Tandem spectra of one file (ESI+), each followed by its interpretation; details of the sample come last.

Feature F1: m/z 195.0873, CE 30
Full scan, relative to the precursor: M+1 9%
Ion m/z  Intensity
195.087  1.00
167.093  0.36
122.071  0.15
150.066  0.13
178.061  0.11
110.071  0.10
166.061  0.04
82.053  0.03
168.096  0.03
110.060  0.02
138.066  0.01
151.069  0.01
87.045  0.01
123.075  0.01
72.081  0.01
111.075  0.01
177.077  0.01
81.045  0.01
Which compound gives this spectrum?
The ion is C8H11N4O2+. Elutes at 5.1 min.
Fragment ions: 195.087: C8H11N4O2+ (precursor); 178.061: C8H8N3O2+ loss of NH3; 167.093: C7H11N4O+ loss of CO; 166.061: C7H8N3O2+ loss of CH3N; 150.066: C7H8N3O+ loss of CH3NO; 122.071: C6H8N3+ loss of C2H3NO2; 110.071: C5H8N3+ loss of C3H3NO2; 110.060: C6H8NO+ loss of C2H3N3O

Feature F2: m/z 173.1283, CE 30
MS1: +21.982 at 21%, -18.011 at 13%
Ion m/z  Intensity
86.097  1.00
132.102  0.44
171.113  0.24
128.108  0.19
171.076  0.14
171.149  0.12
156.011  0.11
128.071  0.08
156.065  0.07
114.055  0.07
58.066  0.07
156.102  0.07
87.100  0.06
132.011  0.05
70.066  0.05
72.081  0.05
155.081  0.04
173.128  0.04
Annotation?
The ion is C8H17N2O2+. Elutes at 4.8 min.
Fragment ions: 173.128: C8H17N2O2+ (precursor); 156.102: C8H14NO2+ loss of NH3; 132.102: C6H14NO2+ loss of C2H3N; 128.108: C7H14NO+ loss of CH3NO; 128.071: C6H10NO2+ loss of C2H7N; 114.055: C5H8NO2+ loss of C3H9N; 86.097: C5H12N+ loss of C3H5NO2; 72.081: C4H10N+; 70.066: C4H8N+; 58.066: C3H8N+

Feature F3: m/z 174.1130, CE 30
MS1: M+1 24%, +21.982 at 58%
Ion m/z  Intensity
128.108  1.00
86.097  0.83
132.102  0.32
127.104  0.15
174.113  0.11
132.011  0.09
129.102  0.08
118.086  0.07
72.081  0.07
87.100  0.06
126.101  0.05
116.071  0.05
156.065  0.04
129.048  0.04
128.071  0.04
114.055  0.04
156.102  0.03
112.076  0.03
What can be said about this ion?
Tentative: N-acetyl-l-leucine (C8H15NO3, [M+H]+), CC(=O)NC(CC(C)C)C(=O)O, or a close isomer. Alternative with the same formula: N-Acetyl-D-allo-isoleucine (CCC(C)C(NC(C)=O)C(=O)O). Elutes at 5.0 min.
Fragment ions: 174.113: C8H16NO3+ (precursor); 156.102: C8H14NO2+ loss of H2O; 132.102: C6H14NO2+ loss of C2H2O; 128.108: C7H14NO+ loss of CH2O2; 86.097: C5H12N+ loss of C3H4O3

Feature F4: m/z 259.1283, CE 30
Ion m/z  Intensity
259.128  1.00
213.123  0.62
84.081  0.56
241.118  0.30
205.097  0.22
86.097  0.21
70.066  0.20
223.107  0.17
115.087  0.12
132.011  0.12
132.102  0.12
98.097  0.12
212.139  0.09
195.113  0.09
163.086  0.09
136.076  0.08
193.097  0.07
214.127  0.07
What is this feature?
Ion C11H19N2O5+, likely [M+H]+ of C11H18N2O5; structure open. Elutes at 5.0 min.
Fragment ions: 259.128: C11H19N2O5+ (precursor); 241.118: C11H17N2O4+ loss of H2O; 223.107: C11H15N2O3+ loss of 2 H2O; 213.123: C10H17N2O3+ loss of CH2O2; 205.097: C11H13N2O2+ loss of 3 H2O; 195.113: C10H15N2O2+ loss of CH2O2 + H2O; 193.097: C10H13N2O2+ loss of CH6O3; 163.086: C9H11N2O+ loss of C2H8O4; 136.076: C8H10NO+; 132.102: C6H14NO2+; 115.087: C5H11N2O+; 98.097: C6H12N+; 86.097: C5H12N+; 84.081: C5H10N+; 70.066: C4H8N+

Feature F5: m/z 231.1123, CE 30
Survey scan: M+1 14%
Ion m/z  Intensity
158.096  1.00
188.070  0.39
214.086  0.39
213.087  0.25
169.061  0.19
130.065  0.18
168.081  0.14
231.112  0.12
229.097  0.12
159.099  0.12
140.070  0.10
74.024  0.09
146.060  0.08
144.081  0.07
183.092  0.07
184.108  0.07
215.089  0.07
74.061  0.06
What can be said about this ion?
C13H14N2O2, [M+H]+: Tetrahydroharman-3-carboxylic acid or an isomer (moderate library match). C1(C)NC(C(=O)O)Cc2c1[nH]c1ccccc21. Elutes at 4.9 min.
Fragment ions: 231.112: C13H15N2O2+ (precursor); 214.086: C13H12NO2+ loss of NH3; 188.070: C11H10NO2+ loss of C2H5N; 168.081: C12H10N+ loss of CH5NO2; 158.096: C11H12N+ loss of C2H3NO2; 146.060: C9H8NO+ loss of C4H7NO; 144.081: C10H10N+ loss of C3H5NO2; 130.065: C9H8N+; 74.024: C2H4NO2+

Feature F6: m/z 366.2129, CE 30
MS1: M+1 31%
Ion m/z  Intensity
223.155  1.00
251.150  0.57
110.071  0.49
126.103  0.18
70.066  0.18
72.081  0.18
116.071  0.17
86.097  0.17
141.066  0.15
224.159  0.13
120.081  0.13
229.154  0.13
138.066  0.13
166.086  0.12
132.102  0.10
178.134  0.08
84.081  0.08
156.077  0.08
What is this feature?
Ion C17H28N5O4+, likely [M+H]+ of C17H27N5O4; structure open. Elutes at 4.8 min.
Fragment ions: 251.150: C12H19N4O2+; 229.154: C11H21N2O3+; 223.155: C11H19N4O+; 178.134: C10H16N3+; 166.086: C9H12NO2+; 156.077: C6H10N3O2+; 141.066: C6H9N2O2+; 138.066: C6H8N3O+; 132.102: C6H14NO2+; 126.103: C6H12N3+; 120.081: C8H10N+; 116.071: C5H10NO2+; 110.071: C5H8N3+; 86.097: C5H12N+; 84.081: C5H10N+; 72.081: C4H10N+; 70.066: C4H8N+

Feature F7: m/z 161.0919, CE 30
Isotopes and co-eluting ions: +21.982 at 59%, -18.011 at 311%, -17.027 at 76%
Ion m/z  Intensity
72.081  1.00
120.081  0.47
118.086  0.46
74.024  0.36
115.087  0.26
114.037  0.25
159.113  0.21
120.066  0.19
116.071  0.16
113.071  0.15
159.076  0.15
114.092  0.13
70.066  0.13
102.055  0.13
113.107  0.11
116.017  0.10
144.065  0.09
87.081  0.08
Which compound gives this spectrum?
Ion C6H13N2O3+, likely [M+H]+ of C6H12N2O3; structure open. Class: Carboxylic acids and derivatives. Elutes at 4.8 min.
Possible structures for C6H12N2O3 [M+H]+ (probability): N-carbamoyl-valine, CC(C)C(NC(N)=O)C(=O)O, p=39%; 2-amino-2-(butanoylamino)acetic acid, CCCC(=O)NC(N)C(=O)O, p=4%; other, p=57%
Fragment ions: 144.065: C6H10NO3+ loss of NH3; 120.066: C4H10NO3+ loss of C2H3N; 118.086: C5H12NO2+ loss of HNCO; 116.071: C5H10NO2+ loss of CH3NO; 115.087: C5H11N2O+ loss of CH2O2; 113.071: C5H9N2O+ loss of CH4O2; 102.055: C4H8NO2+ loss of C2H5NO; 87.081: C5H11O+ loss of CH2N2O2; 74.024: C2H4NO2+ loss of C4H9NO; 72.081: C4H10N+ loss of C2H3NO3; 70.066: C4H8N+ loss of C2H5NO3

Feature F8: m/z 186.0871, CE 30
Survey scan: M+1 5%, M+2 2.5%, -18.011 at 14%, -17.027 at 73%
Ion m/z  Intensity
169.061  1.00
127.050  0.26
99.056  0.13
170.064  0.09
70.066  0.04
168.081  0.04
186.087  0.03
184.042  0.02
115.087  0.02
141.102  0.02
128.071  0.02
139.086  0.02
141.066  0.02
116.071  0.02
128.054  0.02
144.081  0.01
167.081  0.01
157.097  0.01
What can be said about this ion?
The ion is C7H12N3O3+. Elutes at 4.7 min.
Possible structures for C7H11N3O3 [M+H]+ (probability): 2-(5-methyl-3,6-dioxopiperazin-2-yl)acetamide, CC1NC(=O)C(CC(N)=O)NC1=O, p=13%; other, p=87%
Fragment ions: 186.087: C7H12N3O3+ (precursor); 169.061: C7H9N2O3+ loss of NH3; 127.050: C5H7N2O2+ loss of C2H5NO; 99.056: C4H7N2O+ loss of C3H5NO2; 70.066: C4H8N+

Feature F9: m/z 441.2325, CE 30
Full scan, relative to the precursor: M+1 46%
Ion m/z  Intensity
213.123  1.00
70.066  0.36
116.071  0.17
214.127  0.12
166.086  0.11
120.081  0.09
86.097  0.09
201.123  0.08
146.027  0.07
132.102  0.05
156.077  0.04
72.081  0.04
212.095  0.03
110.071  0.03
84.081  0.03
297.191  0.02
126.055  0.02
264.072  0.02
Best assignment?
Ion C20H33N4O7+, likely [M+H]+ of C20H32N4O7; structure open. Elutes at 5.1 min.
Fragment ions: 213.123: C10H17N2O3+; 201.123: C9H17N2O3+; 166.086: C9H12NO2+; 156.077: C6H10N3O2+; 132.102: C6H14NO2+; 120.081: C8H10N+; 116.071: C5H10NO2+; 86.097: C5H12N+; 72.081: C4H10N+; 70.066: C4H8N+

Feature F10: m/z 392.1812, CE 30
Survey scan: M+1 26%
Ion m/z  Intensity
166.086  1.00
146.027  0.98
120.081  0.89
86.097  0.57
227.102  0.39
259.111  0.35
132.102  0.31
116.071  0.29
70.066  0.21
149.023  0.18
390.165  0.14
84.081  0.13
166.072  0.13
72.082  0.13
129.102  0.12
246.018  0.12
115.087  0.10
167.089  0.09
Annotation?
Ion C19H26N3O6+, likely [M+H]+ of C19H25N3O6; structure open. Elutes at 4.8 min.
Possible structures for C19H25N3O6 [M+H]+ (probability): Glu-Phe-Pro, NC(CCC(=O)O)C(=O)NC(Cc1ccccc1)C(=O)N1CCCC1C(=O)O, p=10%; other, p=90%
Fragment ions: 259.111: C17H13N3+•; 227.102: C10H15N2O4+; 166.086: C9H12NO2+; 166.072: C5H12NO5+; 149.023: C8H5O3+; 132.102: C6H14NO2+; 129.102: C6H13N2O+; 120.081: C8H10N+; 116.071: C5H10NO2+; 115.087: C5H11N2O+; 86.097: C5H12N+; 84.081: C5H10N+; 72.082: C4H10N+; 70.066: C4H8N+

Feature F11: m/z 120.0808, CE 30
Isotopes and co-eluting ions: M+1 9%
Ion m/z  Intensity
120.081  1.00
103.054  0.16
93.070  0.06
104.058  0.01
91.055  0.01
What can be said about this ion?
The ion is C8H10N+. Elutes at 5.0 min.
Fragment ions: 120.081: C8H10N+ (precursor); 103.054: C8H7+ loss of NH3; 93.070: C7H9+ loss of HCN; 91.055: C7H7+ loss of CH3N

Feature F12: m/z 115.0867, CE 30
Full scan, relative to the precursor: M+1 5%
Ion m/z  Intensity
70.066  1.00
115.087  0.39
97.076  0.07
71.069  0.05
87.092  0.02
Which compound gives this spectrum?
The ion is C5H11N2O+. Elutes at 5.0 min.
Possible structures (probability): 3-aminopiperidin-2-one, NC1CCCNC1=O as [M+H]+, p=15%; Ornithine, NCCCC(N)C(=O)O as [M+H-H2O]+, p=15%; prolinamide, NC(=O)C1CCCN1 as [M+H]+, p=4%; other, p=66%
Fragment ions: 115.087: C5H11N2O+ (precursor); 97.076: C5H9N2+ loss of H2O; 70.066: C4H8N+ loss of CH3NO

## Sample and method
Sample origin: Mus musculus gut microbiota
MS platform: Thermo Q Exactive Orbitrap
Material: culture medium of fecal microbiota
Time: 24 h
Treatment: 13C-cellulose
Dose: 4 g/L
Method: HILIC positive mode
Sample: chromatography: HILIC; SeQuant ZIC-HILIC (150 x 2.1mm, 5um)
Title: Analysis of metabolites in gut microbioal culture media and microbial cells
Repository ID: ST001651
